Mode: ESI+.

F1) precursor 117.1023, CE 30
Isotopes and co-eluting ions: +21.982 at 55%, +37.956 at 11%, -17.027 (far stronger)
strong [over 15%]: [70.0658 [C4H8N+ loss of CH5NO]	72.0450 [C3H6NO+ loss of C2H7N]	72.0814 [C4H10N+ loss of CH3NO]]
weak [up to 15%]: [55.0550 [C4H7+ loss of CH6N2O]	58.0659 [C3H8N+ loss of C2H5NO]	59.0737	71.0691]
Assignment: The ion is C5H13N2O+. Estimated probability 1.00. It comes off at 9.4 min.

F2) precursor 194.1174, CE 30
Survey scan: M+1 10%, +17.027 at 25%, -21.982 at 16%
strong [over 15%]: [135.0440 [C8H7O2+ loss of C3H9N]	194.1175 [C11H16NO2+ precursor]]
weak [up to 15%]: [58.0659 [C3H8N+]	105.0701 [C8H9+ loss of C3H7NO2]	111.9687	120.0811 [C8H10N+ loss of C3H6O2]	129.9789	133.0282	134.0809	145.0284	148.0754 [C9H10NO+ loss of C2H6O]	148.1118 [C10H14N+ loss of CH2O2]	149.0594 [C9H9O2+ loss of C2H7N]	152.0707 [C8H10NO2+ loss of C3H6]	153.0408	166.0859 [C9H12NO2+ loss of C2H4]	170.9726	177.0542]
Assignment: The ion is C11H16NO2+. Estimated probability 0.99. It comes off at 9.4 min.

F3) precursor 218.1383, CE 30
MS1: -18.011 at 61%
strong [over 15%]: [76.0399 [C2H6NO2+]	97.1016 [C7H13+]	125.0963 [C8H13O+ loss of C2H7NO3]	194.9824	200.1281 [C10H18NO3+ loss of H2O]]
weak [up to 15%]: [55.0550 [C4H7+]	67.0549 [C5H7+]	69.0706	79.0548	83.0861 [C6H11+]	107.0858 [C8H11+]	128.9508	146.9609	153.9367	176.9717	201.1304]
Assignment: The ion is C10H20NO4+. Likely class: Carboxylic acids and derivatives. Estimated probability 1.00. It comes off at 9.4 min.

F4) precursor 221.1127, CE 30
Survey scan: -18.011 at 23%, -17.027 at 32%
strong [over 15%]: [104.1073 [C5H14NO+]	162.0760 [C6H12NO4+ loss of C2H5NO]	203.1024 [C8H15N2O4+ loss of H2O]]
weak [up to 15%]: [58.0659 [C3H8N+]	72.0450 [C3H6NO+]	90.0554 [C3H8NO2+]	102.0554	116.0707 [C5H10NO2+]	119.0493	132.0657 [C5H10NO3+ loss of C3H7NO2]	144.0657 [C6H10NO3+ loss of C2H7NO2]	157.0976	157.9735	178.1228	180.0653	204.1054	205.1587	221.1149 [C8H17N2O5+ precursor]]
Assignment: Likely formula C8H16N2O5 ([M+H]+, ion C8H17N2O5+). Estimated probability 0.85. It comes off at 9.4 min.
Candidates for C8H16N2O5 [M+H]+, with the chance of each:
  8% 5-amino-2-(2,3-dihydroxypropylamino)-5-oxopentanoic acid, NC(=O)CCC(NCC(O)CO)C(=O)O
  6% CC(NC(CCC(N)=O)C(=O)O)C(O)O
  86% none of these

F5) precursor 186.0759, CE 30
strong [over 15%]: [70.0658 [C4H8N+]	83.0860 [C6H11+]	84.0449 [C4H6NO+]	85.0290 [C4H5O2+]	88.0220	98.0604 [C5H8NO+ loss of C3H4O3]	123.1168	123.9455	126.0551 [C6H8NO2+ loss of C2H4O2]	140.0705 [C7H10NO2+ loss of CH2O2]	140.1068	140.1433	144.0655 [C6H10NO3+ loss of C2H2O]	146.9613	149.0710	167.0809	181.9512	186.0757 [C8H12NO4+ precursor]]
Assignment: The ion is C8H12NO4+. Estimated probability 0.98. It comes off at 9.4 min.

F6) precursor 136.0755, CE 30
strong [over 15%]: [55.0186 [C3H3O+ loss of C5H7N]	55.0550 [C4H7+ loss of C4H3NO]	65.0062	72.0814	73.0289	73.0654	81.0704 [C6H9+ loss of C2HNO]	91.0546 [C7H7+ loss of CH3NO]	94.0404	95.0859	107.0856	118.0651 [C8H8N+ loss of H2O]	119.0353]
weak [up to 15%]: [93.0704 [C7H9+ loss of HNCO]	108.0445 [C6H6NO+ loss of C2H4]	109.0650 [C7H9O+ loss of HCN]	110.0350	119.0164]
Assignment: The ion is C8H10NO+. Estimated probability 0.98. It comes off at 9.4 min.

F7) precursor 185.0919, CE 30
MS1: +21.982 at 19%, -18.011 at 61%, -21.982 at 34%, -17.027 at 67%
strong [over 15%]: [70.0658 [C4H8N+]	84.9603	98.0603 [C5H8NO+ loss of C3H5NO2]	114.9561	116.9721	117.9797	123.1169	126.0550 [C6H8NO2+ loss of C2H5NO]	132.9668	137.0705 [C7H9N2O+ loss of CH4O2]	140.0706 [C7H10NO2+ loss of CH3NO]	140.1433	144.0655 [C6H10NO3+ loss of C2H3N]	149.0706 [C8H9N2O+ loss of 2 H2O]	161.9696	167.0264	167.0816 [C8H11N2O2+ loss of H2O]	185.0921 [C8H13N2O3+ precursor]]
Assignment: The ion is C8H13N2O3+. Estimated probability 0.98. It comes off at 9.4 min.

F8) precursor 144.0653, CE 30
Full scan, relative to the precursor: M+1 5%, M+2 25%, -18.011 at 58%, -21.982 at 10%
strong [over 15%]: [98.0604 [C5H8NO+ loss of CH2O2]	99.0444 [C5H7O2+ loss of CH3NO]	144.0655 [C6H10NO3+ precursor]]
weak [up to 15%]: [70.0657 [C4H8N+ loss of C2H2O3]	71.0497 [C4H7O+ loss of C2H3NO2]	79.0184 [C5H3O+ loss of CH7NO2]	84.0449 [C4H6NO+ loss of C2H4O2]	85.0288 [C4H5O2+ loss of C2H5NO]	88.0235	97.0288 [C5H5O2+ loss of CH5NO]	98.0967	102.0552 [C4H8NO2+ loss of C2H2O]	102.0916	120.0237	121.9662	125.0232	126.0549 [C6H8NO2+ loss of H2O]	127.0389 [C6H7O3+ loss of NH3]]
Assignment: The ion is C6H10NO3+. Estimated probability 0.98. It comes off at 9.4 min.

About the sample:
Organism: Mus musculus
Instrument: Thermo Q Exactive Orbitrap
Study design: Mice underwent unilateral renal ischemia-reperfusion (UIR) or sham surgery, then received FG4592 or vehicle daily for 18 days. Kidney metabolomes at day 21 were compared to study the AKI to CKD transition and the effect of FG4592.
Sample metadata: material: kidney; treatment: sham surgery; strain: C57BL/6; method: positive mode; time: day 21 after surgery
Title: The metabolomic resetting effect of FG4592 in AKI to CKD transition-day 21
